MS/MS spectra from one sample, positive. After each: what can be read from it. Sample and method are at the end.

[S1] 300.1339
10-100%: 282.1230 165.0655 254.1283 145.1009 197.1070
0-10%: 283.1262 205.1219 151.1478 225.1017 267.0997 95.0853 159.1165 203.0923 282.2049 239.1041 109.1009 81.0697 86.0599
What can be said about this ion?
Best formula C16H17N3O3 as [M+H]+; not identified further. Observed at 4.4 min.
Assigned peaks: 95.0853 = C7H11+; 145.1009 = C11H13+; 159.1165 = C12H15+; 165.0655 = C8H9N2O2+; 197.1070 = C13H13N2+; 205.1219 = C13H17O2+ (C3HN3O lost); 225.1017 = C14H13N2O+ (C2H5NO2 lost); 254.1283 = C15H16N3O+ (CH2O2 lost); 282.1230 = C16H16N3O2+ (H2O lost)

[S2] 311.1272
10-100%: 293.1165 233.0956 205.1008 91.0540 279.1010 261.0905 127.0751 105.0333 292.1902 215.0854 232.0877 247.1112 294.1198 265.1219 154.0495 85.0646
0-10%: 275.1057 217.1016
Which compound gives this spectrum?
The ion is C19H19O4+. (p = 1.00). Observed at 4.4 min.
Assigned peaks: 85.0646 = C5H9O+; 91.0540 = C7H7+; 105.0333 = C7H5O+; 127.0751 = C7H11O2+; 205.1008 = C16H13+; 215.0854 = C17H11+ (C2H8O4 lost); 217.1016 = C17H13+ (C2H6O4 lost); 232.0877 = C17H12O+•; 233.0956 = C17H13O+ (C2H6O3 lost); 247.1112 = C18H15O+ (CH2O2 + H2O lost); 261.0905 = C18H13O2+ (CH6O2 lost); 265.1219 = C18H17O2+ (CH2O2 lost); 275.1057 = C19H15O2+ (2 H2O lost); 279.1010 = C18H15O3+ (CH4O lost); 293.1165 = C19H17O3+ (H2O lost)

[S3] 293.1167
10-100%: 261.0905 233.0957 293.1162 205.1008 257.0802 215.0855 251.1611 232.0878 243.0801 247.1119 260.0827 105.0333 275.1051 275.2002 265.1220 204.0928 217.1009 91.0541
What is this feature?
The ion is C19H17O3+. (p = 1.00). Observed at 4.4 min.
Assigned peaks: 91.0541 = C7H7+; 105.0333 = C7H5O+; 204.0928 = C16H12+•; 205.1008 = C16H13+ (C3H4O3 lost); 215.0855 = C17H11+ (C2H6O3 lost); 217.1009 = C17H13+ (C2H4O3 lost); 232.0878 = C17H12O+•; 233.0957 = C17H13O+ (C2H4O2 lost); 243.0801 = C18H11O+ (CH6O2 lost); 247.1119 = C18H15O+ (CH2O2 lost); 260.0827 = C18H12O2+•; 261.0905 = C18H13O2+ (CH4O lost); 265.1220 = C18H17O2+ (CO lost); 293.1162 = C19H17O3+ precursor

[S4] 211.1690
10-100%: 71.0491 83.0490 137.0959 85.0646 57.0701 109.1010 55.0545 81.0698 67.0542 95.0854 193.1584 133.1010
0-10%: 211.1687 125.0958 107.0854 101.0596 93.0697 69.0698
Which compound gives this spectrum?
The ion is C13H23O2+. (p = 0.99). Observed at 4.4 min.
Assigned peaks: 55.0545 = C4H7+; 57.0701 = C4H9+; 67.0542 = C5H7+; 69.0698 = C5H9+; 71.0491 = C4H7O+; 81.0698 = C6H9+; 83.0490 = C5H7O+; 85.0646 = C5H9O+; 93.0697 = C7H9+; 95.0854 = C7H11+; 101.0596 = C5H9O2+; 107.0854 = C8H11+; 109.1010 = C8H13+; 125.0958 = C8H13O+ (C5H10O lost); 133.1010 = C10H13+ (C3H10O2 lost); 137.0959 = C9H13O+ (C4H10O lost); 193.1584 = C13H21O+ (H2O lost); 211.1687 = C13H23O2+ precursor

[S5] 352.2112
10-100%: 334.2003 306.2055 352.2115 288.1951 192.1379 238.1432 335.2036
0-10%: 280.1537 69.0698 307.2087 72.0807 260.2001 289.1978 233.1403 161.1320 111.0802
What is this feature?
Likely formula C19H29NO5 ([M+H]+, ion C19H30NO5+). (p = 0.95). Observed at 4.4 min.
Assigned peaks: 69.0698 = C5H9+; 72.0807 = C4H10N+; 192.1379 = C12H18NO+; 238.1432 = C13H20NO3+; 260.2001 = C17H26NO+ (C2H4O4 lost); 280.1537 = C15H22NO4+ (C4H8O lost); 288.1951 = C18H26NO2+ (CH2O2 + H2O lost); 306.2055 = C18H28NO3+ (CH2O2 lost); 334.2003 = C19H28NO4+ (H2O lost); 352.2115 = C19H30NO5+ precursor

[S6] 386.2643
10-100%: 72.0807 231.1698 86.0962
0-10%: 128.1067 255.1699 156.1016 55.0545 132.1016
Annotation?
Likely formula C19H35N3O5 ([M+H]+, ion C19H36N3O5+). (p = 0.96). Observed at 4.5 min.
Assigned peaks: 72.0807 = C4H10N+; 86.0962 = C5H12N+; 128.1067 = C7H14NO+; 156.1016 = C8H14NO2+; 231.1698 = C11H23N2O3+; 255.1699 = C13H23N2O3+

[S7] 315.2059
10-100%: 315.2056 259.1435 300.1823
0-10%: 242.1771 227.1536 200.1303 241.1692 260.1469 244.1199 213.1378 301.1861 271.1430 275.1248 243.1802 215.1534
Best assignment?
The ion is C19H27N2O2+. (p = 0.99). Observed at 4.5 min.
Assigned peaks: 200.1303 = C13H16N2+•; 213.1378 = C14H17N2+; 215.1534 = C14H19N2+; 227.1536 = C15H19N2+ (C4H8O2 lost); 241.1692 = C16H21N2+ (C3H6O2 lost); 242.1771 = C16H22N2+•; 259.1435 = C15H19N2O2+ (C4H8 lost); 271.1430 = C16H19N2O2+ (C3H8 lost); 300.1823 = C18H24N2O2+•; 315.2056 = C19H27N2O2+ precursor

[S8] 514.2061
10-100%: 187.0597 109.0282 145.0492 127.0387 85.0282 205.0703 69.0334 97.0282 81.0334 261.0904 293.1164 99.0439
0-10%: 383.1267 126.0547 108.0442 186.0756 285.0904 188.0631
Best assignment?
Likely formula C27H28O9 ([M+NH4]+, ion C27H32NO9+). (p = 1.00). Observed at 4.5 min.
Assigned peaks: 69.0334 = C4H5O+; 81.0334 = C5H5O+; 85.0282 = C4H5O2+; 97.0282 = C5H5O2+; 99.0439 = C5H7O2+; 109.0282 = C6H5O2+; 127.0387 = C6H7O3+; 145.0492 = C6H9O4+; 186.0756 = C8H12NO4+; 187.0597 = C8H11O5+; 205.0703 = C8H13O6+; 261.0904 = C18H13O2+; 293.1164 = C19H17O3+; 383.1267 = C25H19O4+

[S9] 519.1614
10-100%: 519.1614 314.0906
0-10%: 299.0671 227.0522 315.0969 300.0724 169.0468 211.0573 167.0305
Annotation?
Likely formula C27H28O9 ([M+Na]+, ion C27H28NaO9+). (p = 0.98). Observed at 4.5 min.
Assigned peaks: 169.0468 = C6H10NaO4+; 211.0573 = C8H12NaO5+; 227.0522 = C8H12NaO6+; 299.0671 = C18H12NaO3+; 314.0906 = C19H15NaO3+•; 519.1614 = C27H28NaO9+ precursor

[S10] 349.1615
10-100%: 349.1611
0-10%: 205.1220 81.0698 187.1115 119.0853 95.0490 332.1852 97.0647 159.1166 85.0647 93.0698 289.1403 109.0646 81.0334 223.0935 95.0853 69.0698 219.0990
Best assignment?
Likely formula C17H26O6 ([M+Na]+, ion C17H26NaO6+). (p = 0.99). Observed at 4.5 min.
Assigned peaks: 69.0698 = C5H9+; 81.0334 = C5H5O+; 81.0698 = C6H9+; 85.0647 = C5H9O+; 93.0698 = C7H9+; 95.0490 = C6H7O+; 95.0853 = C7H11+; 97.0647 = C6H9O+; 109.0646 = C7H9O+; 119.0853 = C9H11+; 159.1166 = C12H15+; 187.1115 = C13H15O+; 205.1220 = C13H17O2+; 219.0990 = C11H16NaO3+; 223.0935 = C10H16NaO4+; 289.1403 = C15H22NaO4+ (C2H4O2 lost); 349.1611 = C17H26NaO6+ precursor

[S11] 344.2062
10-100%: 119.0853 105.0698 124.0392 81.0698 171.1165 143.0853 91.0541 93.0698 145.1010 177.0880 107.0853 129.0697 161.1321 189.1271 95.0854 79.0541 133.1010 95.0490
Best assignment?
The ion is C17H30NO6+. (p = 1.00). Observed at 4.5 min.
Assigned peaks: 79.0541 = C6H7+; 81.0698 = C6H9+; 91.0541 = C7H7+; 93.0698 = C7H9+; 95.0490 = C6H7O+; 95.0854 = C7H11+; 105.0698 = C8H9+; 107.0853 = C8H11+; 119.0853 = C9H11+; 129.0697 = C10H9+; 133.1010 = C10H13+; 143.0853 = C11H11+; 145.1010 = C11H13+; 161.1321 = C12H17+; 171.1165 = C13H15+; 189.1271 = C13H17O+

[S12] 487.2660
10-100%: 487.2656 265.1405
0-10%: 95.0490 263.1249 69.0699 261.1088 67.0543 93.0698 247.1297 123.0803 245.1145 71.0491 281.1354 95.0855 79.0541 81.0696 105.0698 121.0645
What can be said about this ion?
Likely formula C26H40O7 ([M+Na]+, ion C26H40NaO7+). (p = 0.97). Observed at 4.5 min.
Assigned peaks: 67.0543 = C5H7+; 69.0699 = C5H9+; 71.0491 = C4H7O+; 79.0541 = C6H7+; 81.0696 = C6H9+; 93.0698 = C7H9+; 95.0490 = C6H7O+; 95.0855 = C7H11+; 105.0698 = C8H9+; 121.0645 = C8H9O+; 123.0803 = C8H11O+; 245.1145 = C13H18NaO3+; 247.1297 = C13H20NaO3+; 261.1088 = C13H18NaO4+; 263.1249 = C13H20NaO4+; 265.1405 = C13H22NaO4+; 281.1354 = C13H22NaO5+; 487.2656 = C26H40NaO7+ precursor

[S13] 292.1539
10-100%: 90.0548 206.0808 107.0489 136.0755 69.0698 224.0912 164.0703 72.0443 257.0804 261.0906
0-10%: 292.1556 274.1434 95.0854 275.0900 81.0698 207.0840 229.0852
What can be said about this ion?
Likely formula C16H21NO4 ([M+H]+, ion C16H22NO4+). (p = 0.99). Observed at 4.6 min.
Assigned peaks: 69.0698 = C5H9+; 72.0443 = C3H6NO+; 81.0698 = C6H9+; 90.0548 = C3H8NO2+; 95.0854 = C7H11+; 107.0489 = C7H7O+; 136.0755 = C8H10NO+; 164.0703 = C9H10NO2+; 206.0808 = C11H12NO3+ (C5H10O lost); 224.0912 = C11H14NO4+ (C5H8 lost); 274.1434 = C16H20NO3+ (H2O lost); 292.1556 = C16H22NO4+ precursor
Chance of each structure for C16H21NO4 [M+H]+: CC(C)=CCOc1ccc(CC(=O)NCCC(=O)O)cc1 (in silico): 0.16; something else: 0.84

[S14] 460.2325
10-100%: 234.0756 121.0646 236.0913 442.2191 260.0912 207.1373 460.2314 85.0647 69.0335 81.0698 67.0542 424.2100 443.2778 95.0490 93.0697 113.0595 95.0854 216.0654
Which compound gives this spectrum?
The ion is C25H34NO7+. (p = 0.99). Observed at 4.6 min.
Assigned peaks: 67.0542 = C5H7+; 69.0335 = C4H5O+; 81.0698 = C6H9+; 85.0647 = C5H9O+; 93.0697 = C7H9+; 95.0490 = C6H7O+; 95.0854 = C7H11+; 113.0595 = C6H9O2+; 121.0646 = C8H9O+; 207.1373 = C13H19O2+; 216.0654 = C12H10NO3+; 234.0756 = C12H12NO4+; 236.0913 = C12H14NO4+; 260.0912 = C14H14NO4+; 424.2100 = C25H30NO5+ (2 H2O lost); 460.2314 = C25H34NO7+ precursor

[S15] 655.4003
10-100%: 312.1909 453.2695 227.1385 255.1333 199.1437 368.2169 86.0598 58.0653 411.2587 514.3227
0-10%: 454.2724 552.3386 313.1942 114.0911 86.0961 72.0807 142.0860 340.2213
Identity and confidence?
Likely formula C31H54N6O9 ([M+H]+, ion C31H55N6O9+). (p = 0.99). Observed at 4.6 min.
Assigned peaks: 58.0653 = C3H8N+; 72.0807 = C4H10N+; 86.0598 = C4H8NO+; 86.0961 = C5H12N+; 114.0911 = C6H12NO+; 142.0860 = C7H12NO2+; 199.1437 = C10H19N2O2+; 227.1385 = C11H19N2O3+; 255.1333 = C12H19N2O4+; 312.1909 = C15H26N3O4+; 368.2169 = C18H30N3O5+; 453.2695 = C22H37N4O6+; 514.3227 = C24H44N5O7+; 552.3386 = C27H46N5O7+

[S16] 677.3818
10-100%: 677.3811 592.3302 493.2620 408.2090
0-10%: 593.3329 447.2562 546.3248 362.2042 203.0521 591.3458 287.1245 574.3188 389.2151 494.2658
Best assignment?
Likely formula C31H54N6O9 ([M+Na]+, ion C31H54N6NaO9+). Another ion of the same compound would help confirm this. (p = 0.92). Observed at 4.6 min.
Assigned peaks: 362.2042 = C17H29N3NaO4+; 546.3248 = C26H45N5NaO6+; 574.3188 = C27H45N5NaO7+; 591.3458 = C27H48N6NaO7+ (C4H6O2 lost); 592.3302 = C27H47N5NaO8+ (C4H7NO lost); 677.3811 = C31H54N6NaO9+ precursor

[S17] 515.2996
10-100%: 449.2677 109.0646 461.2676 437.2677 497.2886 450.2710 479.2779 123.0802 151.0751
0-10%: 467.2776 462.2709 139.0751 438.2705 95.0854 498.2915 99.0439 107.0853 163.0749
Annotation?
The ion is C30H43O7+. (p = 0.98). Observed at 4.7 min.
Assigned peaks: 95.0854 = C7H11+; 99.0439 = C5H7O2+; 109.0646 = C7H9O+; 123.0802 = C8H11O+; 139.0751 = C8H11O2+; 151.0751 = C9H11O2+; 437.2677 = C28H37O4+ (C2H6O3 lost); 449.2677 = C29H37O4+ (CH6O3 lost); 461.2676 = C30H37O4+ (3 H2O lost); 467.2776 = C29H39O5+ (CH4O2 lost); 479.2779 = C30H39O5+ (2 H2O lost); 497.2886 = C30H41O6+ (H2O lost)

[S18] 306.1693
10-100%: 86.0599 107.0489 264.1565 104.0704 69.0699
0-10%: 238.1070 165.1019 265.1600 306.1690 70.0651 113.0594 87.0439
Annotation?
Likely formula C17H23NO4 ([M+H]+, ion C17H24NO4+). (p = 0.95). Observed at 4.7 min.
Assigned peaks: 69.0699 = C5H9+; 70.0651 = C4H8N+; 86.0599 = C4H8NO+; 104.0704 = C4H10NO2+; 107.0489 = C7H7O+; 238.1070 = C12H16NO4+ (C5H8 lost); 306.1690 = C17H24NO4+ precursor
Chance of each structure for C17H23NO4 [M+H]+: CC(C)=CCOc1ccc(CC(=O)NCCCC(=O)O)cc1 (in silico): 0.20; something else: 0.80

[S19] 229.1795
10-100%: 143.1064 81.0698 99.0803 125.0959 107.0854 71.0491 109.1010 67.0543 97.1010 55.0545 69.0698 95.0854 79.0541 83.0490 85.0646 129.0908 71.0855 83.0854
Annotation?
Likely formula C13H24O3 ([M+H]+, ion C13H25O3+). (p = 0.83). Observed at 4.7 min.
Assigned peaks: 55.0545 = C4H7+; 67.0543 = C5H7+; 69.0698 = C5H9+; 71.0491 = C4H7O+; 71.0855 = C5H11+; 79.0541 = C6H7+; 81.0698 = C6H9+; 83.0490 = C5H7O+; 83.0854 = C6H11+; 85.0646 = C5H9O+; 95.0854 = C7H11+; 97.1010 = C7H13+; 99.0803 = C6H11O+; 107.0854 = C8H11+; 109.1010 = C8H13+; 125.0959 = C8H13O+; 129.0908 = C7H13O2+; 143.1064 = C8H15O2+ (C5H10O lost)

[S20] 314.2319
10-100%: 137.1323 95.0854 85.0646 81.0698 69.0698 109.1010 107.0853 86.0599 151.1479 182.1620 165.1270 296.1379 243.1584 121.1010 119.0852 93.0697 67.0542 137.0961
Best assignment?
The ion is C17H32NO4+. (p = 1.00). Observed at 4.7 min.
Assigned peaks: 67.0542 = C5H7+; 69.0698 = C5H9+; 81.0698 = C6H9+; 85.0646 = C5H9O+; 86.0599 = C4H8NO+; 93.0697 = C7H9+; 95.0854 = C7H11+; 107.0853 = C8H11+; 109.1010 = C8H13+; 119.0852 = C9H11+; 137.0961 = C9H13O+; 137.1323 = C10H17+; 151.1479 = C11H19+; 165.1270 = C11H17O+; 243.1584 = C13H23O4+ (C4H9N lost)

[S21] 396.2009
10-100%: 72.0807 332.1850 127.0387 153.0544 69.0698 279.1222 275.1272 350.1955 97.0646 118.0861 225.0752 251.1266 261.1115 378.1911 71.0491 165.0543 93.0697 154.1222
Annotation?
Likely formula C20H29NO7 ([M+H]+, ion C20H30NO7+). (p = 0.84). Observed at 4.7 min.
Assigned peaks: 69.0698 = C5H9+; 71.0491 = C4H7O+; 72.0807 = C4H10N+; 93.0697 = C7H9+; 97.0646 = C6H9O+; 118.0861 = C5H12NO2+; 127.0387 = C6H7O3+; 153.0544 = C8H9O3+; 154.1222 = C9H16NO+; 165.0543 = C9H9O3+; 225.0752 = C11H13O5+; 251.1266 = C14H19O4+; 261.1115 = C15H17O4+; 275.1272 = C16H19O4+; 279.1222 = C15H19O5+; 332.1850 = C19H26NO4+ (CH2O2 + H2O lost); 350.1955 = C19H28NO5+ (CH2O2 lost); 378.1911 = C20H28NO6+ (H2O lost)

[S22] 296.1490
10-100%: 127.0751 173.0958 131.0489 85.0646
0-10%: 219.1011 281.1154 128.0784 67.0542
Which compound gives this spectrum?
Likely formula C15H18O5 ([M+NH4]+, ion C15H22NO5+). (p = 0.96). Observed at 4.7 min.
Assigned peaks: 85.0646 = C5H9O+; 127.0751 = C7H11O2+; 131.0489 = C9H7O+; 173.0958 = C12H13O+; 219.1011 = C13H15O3+ (C2H7NO2 lost)

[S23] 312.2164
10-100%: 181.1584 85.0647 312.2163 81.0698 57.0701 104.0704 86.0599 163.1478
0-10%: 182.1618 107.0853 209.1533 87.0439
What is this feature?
Likely formula C17H29NO4 ([M+H]+, ion C17H30NO4+). (p = 0.95). Observed at 4.7 min.
Assigned peaks: 57.0701 = C4H9+; 81.0698 = C6H9+; 85.0647 = C5H9O+; 86.0599 = C4H8NO+; 104.0704 = C4H10NO2+; 163.1478 = C12H19+; 181.1584 = C12H21O+; 312.2163 = C17H30NO4+ precursor

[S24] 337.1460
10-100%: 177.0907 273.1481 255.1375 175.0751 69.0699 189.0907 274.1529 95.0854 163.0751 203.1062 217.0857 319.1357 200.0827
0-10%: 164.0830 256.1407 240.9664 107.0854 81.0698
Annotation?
Formula only (level 4): ion C18H25O4S+; adduct uncertain. Observed at 4.8 min.
Assigned peaks: 69.0699 = C5H9+; 81.0698 = C6H9+; 95.0854 = C7H11+; 107.0854 = C8H11+; 163.0751 = C10H11O2+; 175.0751 = C11H11O2+; 177.0907 = C11H13O2+; 189.0907 = C12H13O2+; 200.0827 = C13H12O2+•; 203.1062 = C13H15O2+; 217.0857 = C13H13O3+; 255.1375 = C17H19O2+ (CH6O2S lost); 273.1481 = C17H21O3+ (CH4OS lost); 319.1357 = C18H23O3S+ (H2O lost)

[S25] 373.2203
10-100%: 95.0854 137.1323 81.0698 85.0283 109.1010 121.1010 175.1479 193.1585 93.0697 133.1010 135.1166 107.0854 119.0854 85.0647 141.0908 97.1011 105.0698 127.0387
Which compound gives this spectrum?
Best ion formula, uncertain: C19H33O7+. (p = 0.88). Observed at 4.8 min.
Assigned peaks: 81.0698 = C6H9+; 85.0283 = C4H5O2+; 85.0647 = C5H9O+; 93.0697 = C7H9+; 95.0854 = C7H11+; 97.1011 = C7H13+; 105.0698 = C8H9+; 107.0854 = C8H11+; 109.1010 = C8H13+; 119.0854 = C9H11+; 127.0387 = C6H7O3+; 133.1010 = C10H13+; 135.1166 = C10H15+; 137.1323 = C10H17+; 141.0908 = C8H13O2+; 175.1479 = C13H19+; 193.1585 = C13H21O+

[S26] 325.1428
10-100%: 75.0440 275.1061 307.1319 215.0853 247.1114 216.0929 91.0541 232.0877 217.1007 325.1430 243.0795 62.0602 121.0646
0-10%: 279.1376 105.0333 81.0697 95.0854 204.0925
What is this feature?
The ion is C20H21O4+. (p = 0.99). Observed at 4.8 min.
Assigned peaks: 75.0440 = C3H7O2+; 81.0697 = C6H9+; 91.0541 = C7H7+; 95.0854 = C7H11+; 105.0333 = C7H5O+; 121.0646 = C8H9O+; 215.0853 = C17H11+; 216.0929 = C17H12+•; 217.1007 = C17H13+; 232.0877 = C17H12O+•; 243.0795 = C18H11O+ (C2H10O3 lost); 247.1114 = C18H15O+ (C2H6O3 lost); 275.1061 = C19H15O2+ (CH6O2 lost); 279.1376 = C19H19O2+ (CH2O2 lost); 307.1319 = C20H19O3+ (H2O lost); 325.1430 = C20H21O4+ precursor

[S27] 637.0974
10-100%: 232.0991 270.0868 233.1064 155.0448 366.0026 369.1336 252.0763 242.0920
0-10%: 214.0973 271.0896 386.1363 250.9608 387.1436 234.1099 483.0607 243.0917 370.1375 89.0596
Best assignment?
Unassigned. Observed at 4.8 min.

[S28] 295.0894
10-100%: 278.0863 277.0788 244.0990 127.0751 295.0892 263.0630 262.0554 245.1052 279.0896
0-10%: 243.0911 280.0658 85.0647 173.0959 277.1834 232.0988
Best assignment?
Likely formula C17H14N2OS ([M+H]+, ion C17H15N2OS+). (p = 0.96). Observed at 4.8 min.
Assigned peaks: 85.0647 = C5H9O+; 243.0911 = C17H11N2+ (H4OS lost); 244.0990 = C17H12N2+•; 262.0554 = C16H10N2S+•; 263.0630 = C16H11N2S+ (CH4O lost); 277.0788 = C17H13N2S+ (H2O lost); 278.0863 = C17H14N2S+•; 295.0892 = C17H15N2OS+ precursor

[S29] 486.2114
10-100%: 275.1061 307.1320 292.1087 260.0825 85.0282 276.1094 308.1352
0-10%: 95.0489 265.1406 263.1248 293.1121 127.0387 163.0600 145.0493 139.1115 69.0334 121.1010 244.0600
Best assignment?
Likely formula C26H28O8 ([M+NH4]+, ion C26H32NO8+). (p = 0.99). Observed at 4.9 min.
Assigned peaks: 85.0282 = C4H5O2+; 95.0489 = C6H7O+; 127.0387 = C6H7O3+; 145.0493 = C6H9O4+; 163.0600 = C6H11O5+; 260.0825 = C18H12O2+•; 275.1061 = C19H15O2+; 292.1087 = C19H16O3+•; 307.1320 = C20H19O3+
Chance of each structure for C26H28O8 [M+NH4]+: Cucurbitarin C, COc1cc(-c2ccccc2)c(OC2OC(CO)C(O)C(O)C2O)c(OC)c1-c1ccccc1: 0.14; something else: 0.86

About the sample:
Organism or sample type: Alternaria
Mass spectrometer: Q Exactive
Study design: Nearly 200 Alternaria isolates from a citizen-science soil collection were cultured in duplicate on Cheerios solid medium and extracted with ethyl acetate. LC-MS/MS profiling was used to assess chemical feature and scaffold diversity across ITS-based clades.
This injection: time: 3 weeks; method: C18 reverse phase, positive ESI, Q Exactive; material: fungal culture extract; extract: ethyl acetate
Study: Chemical and Genetic Fungal Diversity
